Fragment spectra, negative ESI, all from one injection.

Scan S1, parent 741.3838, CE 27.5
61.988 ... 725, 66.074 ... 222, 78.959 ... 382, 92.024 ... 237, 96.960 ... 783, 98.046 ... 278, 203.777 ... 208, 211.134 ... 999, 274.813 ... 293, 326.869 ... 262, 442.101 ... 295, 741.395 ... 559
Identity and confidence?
No annotation.

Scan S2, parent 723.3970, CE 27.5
59.014 ... 155 (C2H3O2-), 455.317 ... 359 (C29H43O4-), 456.320 ... 49, 501.323 ... 999 (C30H45O6-), 502.326 ... 149
What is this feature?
Likely formula C36H56O11 ([M+CH3COO]-, ion C38H59O13-). Confidence 0.92.

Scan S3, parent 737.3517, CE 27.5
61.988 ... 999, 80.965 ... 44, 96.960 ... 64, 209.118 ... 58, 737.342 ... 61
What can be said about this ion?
Not annotated.

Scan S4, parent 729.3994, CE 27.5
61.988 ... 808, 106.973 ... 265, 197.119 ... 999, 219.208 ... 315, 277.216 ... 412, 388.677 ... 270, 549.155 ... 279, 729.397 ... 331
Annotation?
Unassigned.

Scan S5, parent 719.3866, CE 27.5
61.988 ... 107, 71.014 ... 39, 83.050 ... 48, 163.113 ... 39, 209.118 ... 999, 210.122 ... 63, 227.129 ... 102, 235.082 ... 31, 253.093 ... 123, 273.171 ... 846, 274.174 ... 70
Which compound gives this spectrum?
Not annotated.

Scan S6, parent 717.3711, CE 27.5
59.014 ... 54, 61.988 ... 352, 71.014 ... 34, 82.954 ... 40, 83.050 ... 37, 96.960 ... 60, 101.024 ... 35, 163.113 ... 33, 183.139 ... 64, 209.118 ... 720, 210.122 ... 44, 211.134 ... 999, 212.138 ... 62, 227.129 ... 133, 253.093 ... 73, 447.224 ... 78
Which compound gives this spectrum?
Unknown.

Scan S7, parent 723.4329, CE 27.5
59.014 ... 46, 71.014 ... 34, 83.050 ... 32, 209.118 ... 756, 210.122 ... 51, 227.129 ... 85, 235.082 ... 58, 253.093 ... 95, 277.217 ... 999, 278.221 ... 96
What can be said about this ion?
No annotation.

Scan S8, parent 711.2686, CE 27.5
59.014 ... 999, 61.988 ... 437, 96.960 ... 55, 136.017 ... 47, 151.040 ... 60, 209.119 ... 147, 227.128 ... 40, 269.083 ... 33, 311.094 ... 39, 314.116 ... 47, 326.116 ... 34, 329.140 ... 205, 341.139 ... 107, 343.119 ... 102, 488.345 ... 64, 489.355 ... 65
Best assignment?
No annotation.

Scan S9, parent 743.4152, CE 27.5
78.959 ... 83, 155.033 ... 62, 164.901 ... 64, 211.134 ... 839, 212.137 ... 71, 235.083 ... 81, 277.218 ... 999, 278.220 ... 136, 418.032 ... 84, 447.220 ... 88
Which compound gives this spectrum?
No confident match or formula.

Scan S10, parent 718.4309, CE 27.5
61.988 ... 71, 78.959 ... 125 (O3P-), 140.012 ... 52 (C2H7NO4P-), 209.118 ... 268 (C12H17O3-), 227.129 ... 60 (C12H19O4-), 279.233 ... 999 (C18H31O2-), 280.237 ... 84, 686.403 ... 105 (C35H61NO10P- loss of CH4O), 718.431 ... 279 (C36H65NO11P- precursor)
Annotation?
Likely formula C36H66NO11P ([M-H]-, ion C36H65NO11P-). Confidence 0.97.
Chance of each structure for C36H66NO11P [M-H]-: CCCCCCCCC=CCCCCCCCC(=O)OCC(COP(=O)(O)OCCN)OC(=O)CCCCCCCC(O)C=CC(=O)OC (in silico) 0.15 | something else 0.85

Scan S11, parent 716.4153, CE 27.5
61.988 ... 60, 78.959 ... 187 (O3P-), 119.050 ... 31, 121.030 ... 99 (C7H5O2-), 140.012 ... 75 (C2H7NO4P-), 145.029 ... 35, 209.118 ... 340 (C12H17O3-), 227.129 ... 67 (C12H19O4-), 277.217 ... 999 (C18H29O2-), 278.221 ... 102, 456.198 ... 31, 657.380 ... 84 (C34H58O10P- loss of C2H5NO), 684.392 ... 120, 716.415 ... 349 (C36H63NO11P- precursor)
What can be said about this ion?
Likely formula C36H64NO11P ([M-H]-, ion C36H63NO11P-). Confidence 0.93.

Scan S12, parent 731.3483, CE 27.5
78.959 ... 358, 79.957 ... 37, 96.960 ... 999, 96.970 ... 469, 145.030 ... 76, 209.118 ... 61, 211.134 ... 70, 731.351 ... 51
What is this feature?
No confident match or formula.

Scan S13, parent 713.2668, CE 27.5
59.014 ... 429 (C2H3O2-), 71.014 ... 86 (C3H3O2-), 78.959 ... 96, 85.030 ... 38, 89.025 ... 85 (C3H5O3-), 101.024 ... 58 (C4H5O3-), 113.024 ... 48 (C5H5O3-), 119.035 ... 47 (C4H7O4-), 145.030 ... 76 (C9H5O2-), 163.113 ... 287 (C11H15O-), 300.998 ... 46, 387.167 ... 999 (C18H27O9-), 388.172 ... 101
What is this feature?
Ion formula C33H45O17-; adduct and structure open. Confidence 0.97.

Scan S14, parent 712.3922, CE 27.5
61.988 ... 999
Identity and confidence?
No annotation.

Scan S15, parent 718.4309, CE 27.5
78.959 ... 200 (O3P-), 83.050 ... 80 (C5H7O-), 140.012 ... 75 (C2H7NO4P-), 163.113 ... 56 (C11H15O-), 196.038 ... 40 (C5H11NO5P-), 209.118 ... 999 (C12H17O3-), 210.122 ... 45, 227.129 ... 258 (C12H19O4-), 279.233 ... 583 (C18H31O2-), 280.237 ... 49, 476.280 ... 40 (C23H43NO7P-), 686.403 ... 163 (C35H61NO10P- loss of CH4O), 718.431 ... 490 (C36H65NO11P- precursor)
Which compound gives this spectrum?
Likely formula C36H66NO11P ([M-H]-, ion C36H65NO11P-). Confidence 0.96.
Chance of each structure for C36H66NO11P [M-H]-: CCCCCCCCC=CCCCCCCCC(=O)OCC(COP(=O)(O)OCCN)OC(=O)CCCCCCCC(O)C=CC(=O)OC (in silico) 0.15 | something else 0.85

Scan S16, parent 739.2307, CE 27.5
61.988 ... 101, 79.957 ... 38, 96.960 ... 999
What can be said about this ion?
Unassigned.

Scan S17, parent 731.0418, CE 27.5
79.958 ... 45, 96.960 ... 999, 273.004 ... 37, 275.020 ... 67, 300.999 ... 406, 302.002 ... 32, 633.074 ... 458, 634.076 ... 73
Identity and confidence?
No confident match or formula.

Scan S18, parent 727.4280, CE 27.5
59.014 ... 179 (C2H3O2-), 171.103 ... 892 (C9H15O3-), 172.106 ... 38, 235.083 ... 37, 253.093 ... 83 (C9H17O8-), 277.217 ... 999 (C18H29O2-), 278.221 ... 111
Best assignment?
Precursor ion composition C38H63O13-; no structure assigned.

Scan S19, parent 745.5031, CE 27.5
61.988 ... 109, 78.959 ... 378 (O3P-), 152.996 ... 369 (C3H6O5P-), 171.007 ... 37, 227.034 ... 40 (C6H12O7P-), 253.217 ... 310 (C16H29O2-), 254.220 ... 35, 255.232 ... 56, 262.900 ... 35, 279.234 ... 49, 281.249 ... 999 (C18H33O2-), 282.254 ... 84, 509.289 ... 865 (C24H46O9P-), 510.292 ... 87, 745.504 ... 322 (C40H74O10P- precursor)
What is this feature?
Lipid: PG 16:1_18:1 (C40H75O10P, [M-H]-).

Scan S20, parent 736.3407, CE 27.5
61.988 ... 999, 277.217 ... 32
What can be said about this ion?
No confident match or formula.

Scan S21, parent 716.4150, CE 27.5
61.988 ... 31, 78.959 ... 187 (O3P-), 83.050 ... 104 (C5H7O-), 140.012 ... 113 (C2H7NO4P-), 163.113 ... 79 (C11H15O-), 165.129 ... 31, 196.038 ... 34, 209.118 ... 999 (C12H17O3-), 210.122 ... 66, 227.129 ... 261 (C12H19O4-), 277.217 ... 520 (C18H29O2-), 278.221 ... 47, 474.267 ... 68, 684.388 ... 163 (C35H59NO10P- loss of CH4O), 685.391 ... 32, 716.414 ... 430 (C36H63NO11P- precursor)
Best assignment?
Likely formula C36H64NO11P ([M-H]-, ion C36H63NO11P-). Confidence 0.94.

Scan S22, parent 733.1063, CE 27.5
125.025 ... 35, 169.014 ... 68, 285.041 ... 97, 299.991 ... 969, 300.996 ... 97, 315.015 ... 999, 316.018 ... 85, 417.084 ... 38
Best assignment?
Unknown.

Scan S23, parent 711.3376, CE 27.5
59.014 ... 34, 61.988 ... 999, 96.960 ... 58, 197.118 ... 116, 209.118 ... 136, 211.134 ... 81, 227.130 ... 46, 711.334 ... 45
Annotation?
Unassigned.

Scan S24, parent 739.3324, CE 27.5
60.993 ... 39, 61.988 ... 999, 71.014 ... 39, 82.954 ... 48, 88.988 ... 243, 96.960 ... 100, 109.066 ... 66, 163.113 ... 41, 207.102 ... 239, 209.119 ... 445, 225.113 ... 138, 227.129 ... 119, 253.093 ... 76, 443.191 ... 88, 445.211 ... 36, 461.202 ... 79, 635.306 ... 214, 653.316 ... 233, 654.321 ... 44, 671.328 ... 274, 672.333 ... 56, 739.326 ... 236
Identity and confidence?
Unassigned.

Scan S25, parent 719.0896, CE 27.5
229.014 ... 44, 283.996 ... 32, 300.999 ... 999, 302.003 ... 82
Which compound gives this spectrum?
Likely formula C34H24O18 ([M-H]-, ion C34H23O18-). Class: Tannins. Confidence 0.94.

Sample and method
Study organism: Punica granatum
Instrument: Q Exactive
Project: Reference metabolome of Punica granatum, several tissues, redundant spectra removed
